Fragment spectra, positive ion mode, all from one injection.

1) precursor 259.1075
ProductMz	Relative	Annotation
84.081	110	C5H10N+
126.091	329
189.123	65
197.107	999	C13H13N2+ (loss of CH2O3)
198.111	64
199.087	84	C12H11N2O+ (loss of C2H4O2)
241.097	23
259.108	312	precursor
Best ion formula, uncertain: C14H15N2O3+. Retention 90 s.

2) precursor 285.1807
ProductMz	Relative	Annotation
70.065	19	C4H8N+
86.096	21	C5H12N+
116.071	44	C5H10NO2+
177.139	32	C11H17N2+
219.149	61	C13H19N2O+ (loss of CH6O3)
221.165	18	C13H21N2O+ (loss of CH2O2 + H2O)
237.160	71	C13H21N2O2+ (loss of CH4O2)
249.160	199	C14H21N2O2+ (loss of 2 H2O)
267.170	123	C14H23N2O3+ (loss of H2O)
285.181	999	precursor
C14H25N2O4+; most likely C14H24N2O4 as [M+H]+. No structure assigned. Retention 96 s.
Chance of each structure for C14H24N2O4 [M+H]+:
CC(C)(C)CCc1cn2c(n1)C(O)C(O)C(O)C2CO (0.16)
CCCCCCc1cnc(C(O)C(O)C(O)CO)cn1 (in silico) (0.03)
something else (0.81)

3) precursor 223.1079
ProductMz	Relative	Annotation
94.065	376	C6H8N+
102.055	269	C4H8NO2+
113.023	589	C5H5O3+
118.065	277	C8H8N+
136.076	999	C8H10NO+ (loss of C3H5NO2)
146.060	488	C9H8NO+ (loss of C2H7NO2)
164.071	262	C9H10NO2+ (loss of C2H5NO)
174.055	389	C10H8NO2+ (loss of CH7NO)
176.071	251	C10H10NO2+ (loss of CH5NO)
206.081	267	C11H12NO3+ (loss of NH3)
C11H15N2O3+; most likely C11H14N2O3 as [M+H]+. No structure assigned. Likely class: Organooxygen compounds. Retention 87 s.
Chance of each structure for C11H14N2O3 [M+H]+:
methyl 2-amino-4-(2-aminophenyl)-4-oxobutanoate, COC(=O)C(N)CC(=O)c1ccccc1N (in silico) (0.22)
something else (0.78)

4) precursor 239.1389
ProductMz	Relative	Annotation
70.065	55	C4H8N+
89.060	201
118.032	94
120.028	63
133.086	70
134.060	143	C8H8NO+
140.071	84	C7H10NO2+ (loss of C5H9NO)
152.071	999	C8H10NO2+ (loss of C4H9NO)
169.097	53	C8H13N2O2+ (loss of C4H6O)
239.139	764	precursor
C12H19N2O3+; most likely C12H18N2O3 as [M+H]+. No structure assigned. Retention 90 s.
Chance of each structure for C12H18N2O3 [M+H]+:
CCCC(=O)NCc1c(CO)cnc(C)c1O (in silico) (0.07)
Cc1ncc(CO)c(CNC(=O)C(C)C)c1O (0.05)
something else (0.88)

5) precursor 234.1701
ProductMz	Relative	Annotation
60.045	53	C2H6NO+
70.065	121	C4H8N+
86.097	106	C5H12N+
109.101	75	C8H13+
114.055	99	C5H8NO2+
121.029	32
146.118	96	C7H16NO2+ (loss of C4H8O2)
154.123	353	C9H16NO+ (loss of C2H8O3)
172.133	999	C9H18NO2+ (loss of C2H6O2)
216.160	96	C11H22NO3+ (loss of H2O)
Composition C11H24NO4+; not identified further. Retention 94 s.

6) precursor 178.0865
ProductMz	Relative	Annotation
118.065	74	C8H8N+ (loss of C2H4O2)
120.081	29
132.045	175	C8H6NO+ (loss of C2H6O)
132.081	429	C9H10N+ (loss of CH2O2)
142.065	58	C10H8N+ (loss of 2 H2O)
150.055	33
160.076	999	C10H10NO+ (loss of H2O)
161.079	57
178.086	139	precursor
C10H12NO2+; most likely C10H11NO2 as [M+H]+. No structure assigned. Retention 96 s.
Chance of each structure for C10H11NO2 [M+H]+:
3-(2-hydroxyethyl)-1,3-dihydroindol-2-one, O=C1Nc2ccccc2C1CCO (0.09)
3-hydroxy-1,3,4,5-tetrahydro-1-benzazepin-2-one, O=C1Nc2ccccc2CCC1O (0.08)
3a-Hydroxyfuroindoline, OC12CCOC1Nc1ccccc12 (0.04)
CC1c2ccccc2NC(=O)C1O (in silico) (0.03)
something else (0.76)

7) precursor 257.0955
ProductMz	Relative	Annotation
70.066	546	C4H8N+
72.081	261	C4H10N+
84.960	466
86.097	732	C5H12N+
112.076	379	C6H10NO+
163.087	606	C9H11N2O+ (loss of C2H6O2S)
191.082	668	C10H11N2O2+ (loss of CH6OS)
209.092	999	C10H13N2O3+ (loss of CH4S)
211.144	286
257.096	532	precursor
Composition C11H17N2O3S+; not identified further. Retention 97 s.
Chance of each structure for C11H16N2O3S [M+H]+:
Ozolinone, CN1C(=O)C(N2CCCCC2)SC1=CC(=O)O (0.41)
something else (0.59)

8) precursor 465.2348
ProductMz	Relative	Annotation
70.065	999	C4H8N+
120.081	348	C8H10N+
171.113	157	C8H15N2O2+
199.108	183	C9H15N2O3+
203.103	189	C8H15N2O4+
217.134	219	C13H17N2O+
221.114	123	C8H17N2O5+
245.129	167	C14H17N2O2+
318.166	198	C13H24N3O6+
465.235	142	precursor
C22H33N4O7+; most likely C22H32N4O7 as [M+H]+. No structure assigned. Likely class: Polypeptides. Retention 97 s.
Chance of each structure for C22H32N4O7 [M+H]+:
CC(O)C(NC(=O)C(NC(=O)C1CCCN1C(=O)C(N)Cc1ccccc1)C(C)O)C(=O)O (in silico) (0.21)
something else (0.79)

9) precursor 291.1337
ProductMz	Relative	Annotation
130.065	297	C9H8N+
157.076	938	C10H9N2+
158.060	309	C10H8NO+
159.092	330	C10H11N2+
175.087	999	C10H11N2O+
203.082	585	C11H11N2O2+ (loss of C4H8O2)
221.092	557	C11H13N2O3+ (loss of C4H6O)
245.093	394	C13H13N2O3+ (loss of C2H6O)
273.124	323	C15H17N2O3+ (loss of H2O)
291.135	476	precursor
C15H19N2O4+; most likely C15H18N2O4 as [M+H]+. No structure assigned. Retention 95 s.
Chance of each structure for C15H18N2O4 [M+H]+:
2-(butanoylamino)-3-(5-hydroxy-1H-indol-3-yl)propanoic acid, CCCC(=O)NC(Cc1c[nH]c2ccc(O)cc12)C(=O)O (0.45)
2-(butanoylamino)-3-hydroxy-3-(1H-indol-3-yl)propanoic acid, CCCC(=O)NC(C(=O)O)C(O)c1c[nH]c2ccccc12 (0.23)
something else (0.32)

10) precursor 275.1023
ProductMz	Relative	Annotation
70.065	236	C4H8N+
88.039	198	C3H6NO2+
120.081	248	C8H10N+
202.086	270	C12H12NO2+ (loss of C2H3NO2)
214.086	509	C13H12NO2+ (loss of CH3NO2)
229.097	876	C13H13N2O2+ (loss of CH2O2)
230.081	999	C13H12NO3+ (loss of CH3NO)
257.092	657	C14H13N2O3+ (loss of H2O)
258.076	430	C14H12NO4+ (loss of NH3)
275.103	355	precursor
Composition C14H15N2O4+; not identified further. Retention 87 s.

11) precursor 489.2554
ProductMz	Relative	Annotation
70.065	75	C4H8N+
72.081	595	C4H10N+
86.097	999	C5H12N+
102.055	124	C4H8NO2+
148.061	262	C5H10NO4+
201.124	358	C9H17N2O3+
215.139	155	C10H19N2O3+
229.119	640	C10H17N2O4+
243.134	112	C11H19N2O4+
261.145	511	C11H21N2O5+
C21H37N4O9+; most likely C21H36N4O9 as [M+H]+. No structure assigned. Retention 94 s.

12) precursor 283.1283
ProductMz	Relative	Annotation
87.044	22
89.060	999	C4H9O2+
107.070	23
133.086	393	C6H13O3+
177.112	68
204.102	55	C12H14NO2+ (loss of CH5NO3)
239.150	20
264.126	26
283.128	42	precursor
Composition C13H19N2O5+; not identified further. Retention 88 s.

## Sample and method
Source given for the study: environmental samples
Acquired on: Q Exactive
Preparation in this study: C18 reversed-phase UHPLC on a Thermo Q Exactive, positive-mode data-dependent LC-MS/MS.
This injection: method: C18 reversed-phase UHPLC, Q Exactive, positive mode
Study: EMP 500 Metabolomics
Tags: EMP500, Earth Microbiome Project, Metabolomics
